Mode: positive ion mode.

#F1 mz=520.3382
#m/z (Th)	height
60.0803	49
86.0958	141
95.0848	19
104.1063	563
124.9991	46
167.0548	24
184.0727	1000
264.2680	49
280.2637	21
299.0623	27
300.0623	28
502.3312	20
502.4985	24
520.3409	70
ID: Level 3: LPC 18:2 | C26H50NO7P | [M+H]+. RT = 13.6 min.
Peaks:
m/z 60.0803 C3H10N+
m/z 86.0958 C5H12N+
m/z 104.1063 C5H14NO+
m/z 124.9991 C2H6O4P+
m/z 184.0727 C5H15NO4P+
m/z 520.3409 precursor

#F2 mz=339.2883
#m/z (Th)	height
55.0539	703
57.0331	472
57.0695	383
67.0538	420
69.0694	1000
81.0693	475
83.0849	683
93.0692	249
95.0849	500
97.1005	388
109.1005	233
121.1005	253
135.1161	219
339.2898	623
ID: MG 18:1, C21H40O4, [M+H-H2O]+ (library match). RT = 13.6 min.
Peaks:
m/z 55.0539 C4H7+
m/z 57.0331 C3H5O+
m/z 57.0695 C4H9+
m/z 67.0538 C5H7+
m/z 69.0694 C5H9+
m/z 81.0693 C6H9+
m/z 83.0849 C6H11+
m/z 93.0692 C7H9+
m/z 95.0849 C7H11+
m/z 97.1005 C7H13+
m/z 109.1005 C8H13+
m/z 121.1005 C9H13+
m/z 135.1161 C10H15+
m/z 339.2898 precursor

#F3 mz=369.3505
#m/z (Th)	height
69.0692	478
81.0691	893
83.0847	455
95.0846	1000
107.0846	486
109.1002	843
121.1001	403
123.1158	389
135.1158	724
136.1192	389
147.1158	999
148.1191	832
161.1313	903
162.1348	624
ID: Composition C27H45+; not identified further. Likely class: Steroids and steroid derivatives. RT = 13.4 min.
Peaks:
m/z 69.0692 C5H9+
m/z 81.0691 C6H9+
m/z 83.0847 C6H11+
m/z 95.0846 C7H11+
m/z 107.0846 C8H11+
m/z 109.1002 C8H13+
m/z 121.1001 C9H13+
m/z 123.1158 C9H15+
m/z 135.1158 C10H15+
m/z 147.1158 C11H15+
m/z 161.1313 C12H17+

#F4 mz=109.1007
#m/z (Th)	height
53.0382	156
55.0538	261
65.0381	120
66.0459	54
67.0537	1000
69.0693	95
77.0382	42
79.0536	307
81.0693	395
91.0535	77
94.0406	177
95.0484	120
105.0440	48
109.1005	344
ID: Composition C8H13+; not identified further. RT = 13.6 min.
Peaks:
m/z 53.0382 C4H5+
m/z 55.0538 C4H7+
m/z 65.0381 C5H5+
m/z 67.0537 C5H7+
m/z 69.0693 C5H9+
m/z 79.0536 C6H7+
m/z 81.0693 C6H9+
m/z 109.1005 precursor

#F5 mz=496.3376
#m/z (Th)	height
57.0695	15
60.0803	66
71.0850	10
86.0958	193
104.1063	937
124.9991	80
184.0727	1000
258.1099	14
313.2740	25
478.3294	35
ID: lysophosphatidylcholine; LPC 16:0; C24H50NO7P; [M+H]+. RT = 13.6 min.
Peaks:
m/z 60.0803 C3H10N+
m/z 86.0958 C5H12N+
m/z 104.1063 C5H14NO+
m/z 124.9991 C2H6O4P+
m/z 184.0727 C5H15NO4P+

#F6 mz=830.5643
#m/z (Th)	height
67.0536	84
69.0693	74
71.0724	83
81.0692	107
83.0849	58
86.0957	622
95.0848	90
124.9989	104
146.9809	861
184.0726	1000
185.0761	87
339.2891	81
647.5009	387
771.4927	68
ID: Composition C46H82NNaO8P+; not identified further. RT = 13.5 min.
Peaks:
m/z 67.0536 C5H7+
m/z 69.0693 C5H9+
m/z 81.0692 C6H9+
m/z 83.0849 C6H11+
m/z 86.0957 C5H12N+
m/z 95.0848 C7H11+
m/z 146.9809 C2H5NaO4P+
m/z 647.5009 C43H67O4+

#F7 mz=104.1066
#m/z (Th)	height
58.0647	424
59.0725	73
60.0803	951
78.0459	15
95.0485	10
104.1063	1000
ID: Composition C5H14NO+; not identified further. Possibly formed in the source. RT = 13.6 min.
Peaks:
m/z 58.0647 C3H8N+
m/z 60.0803 C3H10N+
m/z 104.1063 precursor

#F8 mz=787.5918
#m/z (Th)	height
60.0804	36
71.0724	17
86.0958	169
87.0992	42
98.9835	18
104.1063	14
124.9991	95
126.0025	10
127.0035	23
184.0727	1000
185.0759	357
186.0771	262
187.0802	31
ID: No confident match or formula. RT = 13.6 min

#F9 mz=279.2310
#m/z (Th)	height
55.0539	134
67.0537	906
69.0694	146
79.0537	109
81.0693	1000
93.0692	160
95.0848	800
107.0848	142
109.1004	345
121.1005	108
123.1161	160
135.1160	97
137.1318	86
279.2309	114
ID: Composition C18H31O2+; not identified further. Likely class: Fatty Acyls. RT = 13.5 min.
Peaks:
m/z 55.0539 C4H7+
m/z 67.0537 C5H7+
m/z 69.0694 C5H9+
m/z 79.0537 C6H7+
m/z 81.0693 C6H9+
m/z 93.0692 C7H9+
m/z 95.0848 C7H11+
m/z 107.0848 C8H11+
m/z 109.1004 C8H13+
m/z 121.1005 C9H13+
m/z 123.1161 C9H15+
m/z 135.1160 C10H15+
m/z 137.1318 C10H17+
m/z 279.2309 precursor

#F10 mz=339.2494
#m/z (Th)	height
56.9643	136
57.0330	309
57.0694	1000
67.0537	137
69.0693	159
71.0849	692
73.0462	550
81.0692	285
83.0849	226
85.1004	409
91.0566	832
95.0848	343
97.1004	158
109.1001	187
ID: Composition C18H36NaO4+; not identified further. This ion alone may not settle the call. RT = 13.4 min.
Peaks:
m/z 57.0330 C3H5O+
m/z 57.0694 C4H9+
m/z 67.0537 C5H7+
m/z 69.0693 C5H9+
m/z 71.0849 C5H11+
m/z 81.0692 C6H9+
m/z 83.0849 C6H11+
m/z 85.1004 C6H13+
m/z 95.0848 C7H11+
m/z 97.1004 C7H13+
m/z 109.1001 C8H13+

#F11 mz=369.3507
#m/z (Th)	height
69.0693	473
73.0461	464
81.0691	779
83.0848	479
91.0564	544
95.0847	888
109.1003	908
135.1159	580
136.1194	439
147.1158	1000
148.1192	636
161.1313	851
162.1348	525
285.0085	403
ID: Composition C27H45+; not identified further. RT = 13.7 min.
Peaks:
m/z 69.0693 C5H9+
m/z 81.0691 C6H9+
m/z 83.0848 C6H11+
m/z 95.0847 C7H11+
m/z 109.1003 C8H13+
m/z 135.1159 C10H15+
m/z 147.1158 C11H15+
m/z 161.1313 C12H17+

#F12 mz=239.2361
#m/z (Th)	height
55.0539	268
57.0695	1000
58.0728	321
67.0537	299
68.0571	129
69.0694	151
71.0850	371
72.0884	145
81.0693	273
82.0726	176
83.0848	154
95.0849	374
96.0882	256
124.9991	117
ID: Composition C16H31O+; not identified further. Likely class: Fatty Acyls. RT = 13.6 min.
Peaks:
m/z 55.0539 C4H7+
m/z 57.0695 C4H9+
m/z 67.0537 C5H7+
m/z 69.0694 C5H9+
m/z 71.0850 C5H11+
m/z 81.0693 C6H9+
m/z 83.0848 C6H11+
m/z 95.0849 C7H11+

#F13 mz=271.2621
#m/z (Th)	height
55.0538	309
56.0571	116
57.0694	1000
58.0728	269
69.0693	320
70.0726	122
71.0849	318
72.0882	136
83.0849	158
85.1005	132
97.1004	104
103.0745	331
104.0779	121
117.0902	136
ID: Likely formula C17H34O2 ([M+H]+, ion C17H35O2+). Likely class: Fatty Acyls. RT = 13.6 min.
Possible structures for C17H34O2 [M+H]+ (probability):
Methyl hexadecanoate, CCCCCCCCCCCCCCCC(=O)OC (0.36)
none of these (0.64)
Peaks:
m/z 55.0538 C4H7+
m/z 57.0694 C4H9+
m/z 69.0693 C5H9+
m/z 71.0849 C5H11+
m/z 83.0849 C6H11+
m/z 85.1005 C6H13+
m/z 97.1004 C7H13+
m/z 103.0745 C5H11O2+
m/z 117.0902 C6H13O2+

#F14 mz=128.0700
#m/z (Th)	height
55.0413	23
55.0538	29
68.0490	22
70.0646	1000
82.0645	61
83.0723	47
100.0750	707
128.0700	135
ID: Composition C6H10NO2+; not identified further. RT = 13.4 min.
Possible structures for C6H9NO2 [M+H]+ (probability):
5,6,7,7a-tetrahydro-3H-pyrrolo[1,2-c][1,3]oxazol-1-one, O=C1OCN2CCCC12 (0.21)
none of these (0.79)
Peaks:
m/z 70.0646 C4H8N+
m/z 82.0645 C5H8N+
m/z 100.0750 C5H10NO+
m/z 128.0700 precursor

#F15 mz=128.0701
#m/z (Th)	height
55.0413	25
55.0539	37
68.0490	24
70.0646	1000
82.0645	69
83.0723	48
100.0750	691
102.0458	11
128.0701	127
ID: Composition C6H10NO2+; not identified further. RT = 13.6 min.
Possible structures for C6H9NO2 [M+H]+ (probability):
5,6,7,7a-tetrahydro-3H-pyrrolo[1,2-c][1,3]oxazol-1-one, O=C1OCN2CCCC12 (0.21)
none of these (0.79)
Peaks:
m/z 70.0646 C4H8N+
m/z 82.0645 C5H8N+
m/z 100.0750 C5H10NO+
m/z 128.0701 precursor

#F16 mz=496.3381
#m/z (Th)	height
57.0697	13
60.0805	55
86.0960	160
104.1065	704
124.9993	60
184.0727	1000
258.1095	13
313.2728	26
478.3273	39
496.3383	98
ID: Fragments are those of a lysophosphatidylcholine. Mass fits LPC 16:0, C24H50NO7P, as [M+H]+. RT = 13.4 min.
Peaks:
m/z 60.0805 C3H10N+
m/z 86.0960 C5H12N+
m/z 104.1065 C5H14NO+
m/z 124.9993 C2H6O4P+
m/z 184.0727 C5H15NO4P+
m/z 496.3383 precursor

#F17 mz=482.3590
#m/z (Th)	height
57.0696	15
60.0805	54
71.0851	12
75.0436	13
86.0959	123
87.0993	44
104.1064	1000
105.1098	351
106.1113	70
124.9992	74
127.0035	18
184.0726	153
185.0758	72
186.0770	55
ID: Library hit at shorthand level: LPC O-16:0 | C24H52NO6P | [M+H]+. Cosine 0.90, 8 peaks. RT = 13.5 min.
Peaks:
m/z 57.0696 C4H9+
m/z 60.0805 C3H10N+
m/z 71.0851 C5H11+
m/z 75.0436 C3H7O2+
m/z 86.0959 C5H12N+
m/z 104.1064 C5H14NO+
m/z 124.9992 C2H6O4P+
m/z 184.0726 C5H15NO4P+

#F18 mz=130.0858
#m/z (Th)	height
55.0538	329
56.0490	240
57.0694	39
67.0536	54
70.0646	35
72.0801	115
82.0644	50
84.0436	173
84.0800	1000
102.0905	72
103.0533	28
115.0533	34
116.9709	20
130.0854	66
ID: Composition C6H12NO2+; not identified further. RT = 13.6 min.
Peaks:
m/z 55.0538 C4H7+
m/z 56.0490 C3H6N+
m/z 67.0536 C5H7+
m/z 72.0801 C4H10N+
m/z 82.0644 C5H8N+
m/z 84.0436 C4H6NO+
m/z 84.0800 C5H10N+
m/z 102.0905 C5H12NO+
m/z 130.0854 precursor

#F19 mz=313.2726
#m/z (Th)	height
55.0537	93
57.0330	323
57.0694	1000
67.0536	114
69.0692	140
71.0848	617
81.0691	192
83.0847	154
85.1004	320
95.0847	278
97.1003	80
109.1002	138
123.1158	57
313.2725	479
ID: Composition C19H37O3+; not identified further. RT = 13.7 min.
Peaks:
m/z 55.0537 C4H7+
m/z 57.0330 C3H5O+
m/z 57.0694 C4H9+
m/z 67.0536 C5H7+
m/z 69.0692 C5H9+
m/z 71.0848 C5H11+
m/z 81.0691 C6H9+
m/z 83.0847 C6H11+
m/z 85.1004 C6H13+
m/z 95.0847 C7H11+
m/z 97.1003 C7H13+
m/z 109.1002 C8H13+
m/z 123.1158 C9H15+
m/z 313.2725 precursor

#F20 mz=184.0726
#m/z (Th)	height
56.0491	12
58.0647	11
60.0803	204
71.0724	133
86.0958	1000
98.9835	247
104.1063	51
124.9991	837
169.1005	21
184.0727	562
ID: Composition C5H15NO4P+; not identified further. RT = 13.7 min.
Peaks:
m/z 60.0803 C3H10N+
m/z 86.0958 C5H12N+
m/z 98.9835 H4O4P+
m/z 104.1063 C5H14NO+
m/z 124.9991 C2H6O4P+
m/z 184.0727 precursor

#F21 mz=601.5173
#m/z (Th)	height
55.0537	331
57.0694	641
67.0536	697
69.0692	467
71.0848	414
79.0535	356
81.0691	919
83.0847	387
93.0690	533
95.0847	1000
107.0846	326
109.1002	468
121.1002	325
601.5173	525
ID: Composition C39H69O4+; not identified further. RT = 13.7 min.
Peaks:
m/z 55.0537 C4H7+
m/z 57.0694 C4H9+
m/z 67.0536 C5H7+
m/z 69.0692 C5H9+
m/z 71.0848 C5H11+
m/z 79.0535 C6H7+
m/z 81.0691 C6H9+
m/z 83.0847 C6H11+
m/z 93.0690 C7H9+
m/z 95.0847 C7H11+
m/z 107.0846 C8H11+
m/z 109.1002 C8H13+
m/z 121.1002 C9H13+
m/z 601.5173 precursor

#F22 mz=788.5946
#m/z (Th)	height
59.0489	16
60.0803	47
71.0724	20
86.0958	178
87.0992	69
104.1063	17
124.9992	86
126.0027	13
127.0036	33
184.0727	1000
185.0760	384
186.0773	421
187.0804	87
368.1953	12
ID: Not annotated. RT = 13.6 min

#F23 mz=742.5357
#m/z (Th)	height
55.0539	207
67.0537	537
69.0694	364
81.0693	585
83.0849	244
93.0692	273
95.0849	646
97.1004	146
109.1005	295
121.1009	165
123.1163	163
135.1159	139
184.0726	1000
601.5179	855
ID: Composition C41H77NO8P+; not identified further. Likely class: Glycerophospholipids. RT = 13.4 min.
Peaks:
m/z 55.0539 C4H7+
m/z 67.0537 C5H7+
m/z 69.0694 C5H9+
m/z 81.0693 C6H9+
m/z 83.0849 C6H11+
m/z 93.0692 C7H9+
m/z 95.0849 C7H11+
m/z 97.1004 C7H13+
m/z 109.1005 C8H13+
m/z 121.1009 C9H13+
m/z 123.1163 C9H15+
m/z 135.1159 C10H15+
m/z 184.0726 C5H15NO4P+

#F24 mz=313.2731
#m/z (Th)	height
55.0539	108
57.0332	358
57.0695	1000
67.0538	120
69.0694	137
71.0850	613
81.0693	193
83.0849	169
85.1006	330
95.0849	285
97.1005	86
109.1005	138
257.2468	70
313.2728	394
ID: Composition C19H37O3+; not identified further. RT = 13.5 min.
Peaks:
m/z 55.0539 C4H7+
m/z 57.0332 C3H5O+
m/z 57.0695 C4H9+
m/z 67.0538 C5H7+
m/z 69.0694 C5H9+
m/z 71.0850 C5H11+
m/z 81.0693 C6H9+
m/z 83.0849 C6H11+
m/z 85.1006 C6H13+
m/z 95.0849 C7H11+
m/z 97.1005 C7H13+
m/z 109.1005 C8H13+
m/z 313.2728 precursor

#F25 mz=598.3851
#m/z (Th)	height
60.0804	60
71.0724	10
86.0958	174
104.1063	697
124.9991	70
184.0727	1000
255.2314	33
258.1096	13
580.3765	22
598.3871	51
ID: [M+H]+ of LPC 24:5, C32H56NO7P (rule-based lipid annotation). RT = 13.4 min.
Peaks:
m/z 60.0804 C3H10N+
m/z 86.0958 C5H12N+
m/z 104.1063 C5H14NO+
m/z 124.9991 C2H6O4P+
m/z 184.0727 C5H15NO4P+
m/z 598.3871 precursor

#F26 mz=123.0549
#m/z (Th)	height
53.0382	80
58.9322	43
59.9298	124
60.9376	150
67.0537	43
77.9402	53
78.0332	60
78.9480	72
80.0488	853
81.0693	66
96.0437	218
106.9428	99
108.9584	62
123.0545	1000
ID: Best structure, with high confidence: Nicotinamide, NC(=O)c1cccnc1 (C6H6N2O, [M+H]+). RT = 13.7 min.
Possible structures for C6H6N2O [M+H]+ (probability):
Nicotinamide, NC(=O)c1cccnc1 (0.97)
none of these (0.03)
Peaks:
m/z 53.0382 C4H5+
m/z 67.0537 C5H7+
m/z 78.0332 C5H4N+
m/z 80.0488 C5H6N+
m/z 96.0437 C5H6NO+
m/z 123.0545 precursor

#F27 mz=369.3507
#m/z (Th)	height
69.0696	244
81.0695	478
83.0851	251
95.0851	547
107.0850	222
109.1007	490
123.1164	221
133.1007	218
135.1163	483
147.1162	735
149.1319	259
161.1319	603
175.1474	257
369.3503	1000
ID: Composition C27H45+; not identified further. RT = 13.7 min.
Peaks:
m/z 69.0696 C5H9+
m/z 81.0695 C6H9+
m/z 83.0851 C6H11+
m/z 95.0851 C7H11+
m/z 107.0850 C8H11+
m/z 109.1007 C8H13+
m/z 123.1164 C9H15+
m/z 133.1007 C10H13+
m/z 135.1163 C10H15+
m/z 147.1162 C11H15+
m/z 149.1319 C11H17+
m/z 161.1319 C12H17+
m/z 175.1474 C13H19+
m/z 369.3503 precursor

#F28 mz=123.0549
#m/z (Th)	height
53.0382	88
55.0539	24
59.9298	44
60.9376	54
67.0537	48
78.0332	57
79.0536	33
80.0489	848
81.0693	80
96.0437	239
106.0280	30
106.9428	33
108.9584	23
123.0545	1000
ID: Nicotinamide, C6H6N2O, [M+H]+, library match (level 2). SMILES NC(=O)c1cccnc1 Ambiguous: Isonicotinamide (NC(=O)c1ccncc1) fits too. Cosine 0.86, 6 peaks. RT = 13.5 min.
Peaks:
m/z 53.0382 C4H5+
m/z 78.0332 C5H4N+
m/z 80.0489 C5H6N+
m/z 96.0437 C5H6NO+
m/z 106.0280 C6H4NO+
m/z 123.0545 precursor

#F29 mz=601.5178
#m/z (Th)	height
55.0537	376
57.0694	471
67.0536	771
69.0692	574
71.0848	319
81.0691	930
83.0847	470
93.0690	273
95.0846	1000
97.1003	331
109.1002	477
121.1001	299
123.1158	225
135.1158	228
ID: Composition C39H69O4+; not identified further. RT = 13.5 min.
Peaks:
m/z 55.0537 C4H7+
m/z 57.0694 C4H9+
m/z 67.0536 C5H7+
m/z 69.0692 C5H9+
m/z 71.0848 C5H11+
m/z 81.0691 C6H9+
m/z 83.0847 C6H11+
m/z 93.0690 C7H9+
m/z 95.0846 C7H11+
m/z 97.1003 C7H13+
m/z 109.1002 C8H13+
m/z 121.1001 C9H13+
m/z 123.1158 C9H15+
m/z 135.1158 C10H15+

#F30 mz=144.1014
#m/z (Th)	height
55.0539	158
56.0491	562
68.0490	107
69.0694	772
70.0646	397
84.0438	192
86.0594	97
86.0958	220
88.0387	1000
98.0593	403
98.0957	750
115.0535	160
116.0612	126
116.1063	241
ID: Composition C7H14NO2+; not identified further. RT = 13.6 min.
Peaks:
m/z 55.0539 C4H7+
m/z 56.0491 C3H6N+
m/z 68.0490 C4H6N+
m/z 69.0694 C5H9+
m/z 70.0646 C4H8N+
m/z 84.0438 C4H6NO+
m/z 86.0594 C4H8NO+
m/z 86.0958 C5H12N+
m/z 88.0387 C3H6NO2+
m/z 98.0593 C5H8NO+
m/z 98.0957 C6H12N+
m/z 116.1063 C6H14NO+

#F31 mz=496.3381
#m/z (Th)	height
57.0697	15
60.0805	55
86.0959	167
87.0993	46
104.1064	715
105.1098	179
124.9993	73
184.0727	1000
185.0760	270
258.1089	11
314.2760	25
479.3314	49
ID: LPC 16:0, C24H50NO7P, [M+H]+; lysophosphatidylcholine by its class-specific fragments. The spectrum gives chain length, not branching or attachment site. RT = 13.4 min.
Peaks:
m/z 60.0805 C3H10N+
m/z 86.0959 C5H12N+
m/z 104.1064 C5H14NO+
m/z 124.9993 C2H6O4P+
m/z 184.0727 C5H15NO4P+

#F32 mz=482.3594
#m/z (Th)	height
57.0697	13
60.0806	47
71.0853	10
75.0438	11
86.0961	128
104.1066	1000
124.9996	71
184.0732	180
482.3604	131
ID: [M+H]+ of LPC O-16:0, C24H52NO6P; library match, given at the level the spectrum supports. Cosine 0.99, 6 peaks. RT = 13.5 min.
Peaks:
m/z 57.0697 C4H9+
m/z 60.0806 C3H10N+
m/z 71.0853 C5H11+
m/z 75.0438 C3H7O2+
m/z 86.0961 C5H12N+
m/z 104.1066 C5H14NO+
m/z 124.9996 C2H6O4P+
m/z 482.3604 precursor

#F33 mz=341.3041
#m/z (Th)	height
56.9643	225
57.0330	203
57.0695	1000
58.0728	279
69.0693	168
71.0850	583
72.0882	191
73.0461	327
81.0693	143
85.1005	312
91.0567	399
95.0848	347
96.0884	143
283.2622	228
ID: Composition C21H41O3+; not identified further. Possibly formed in the source. RT = 13.7 min.
Peaks:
m/z 57.0330 C3H5O+
m/z 57.0695 C4H9+
m/z 69.0693 C5H9+
m/z 71.0850 C5H11+
m/z 81.0693 C6H9+
m/z 85.1005 C6H13+
m/z 95.0848 C7H11+
m/z 283.2622 C18H35O2+

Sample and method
Source: Homo sapiens
Instrument: Orbitrap Fusion Lumos
Extract: cold ethanol protein precipitation
Method: C18 HSS T3, positive mode
Material: plasma (NIST SRM 1950)
Data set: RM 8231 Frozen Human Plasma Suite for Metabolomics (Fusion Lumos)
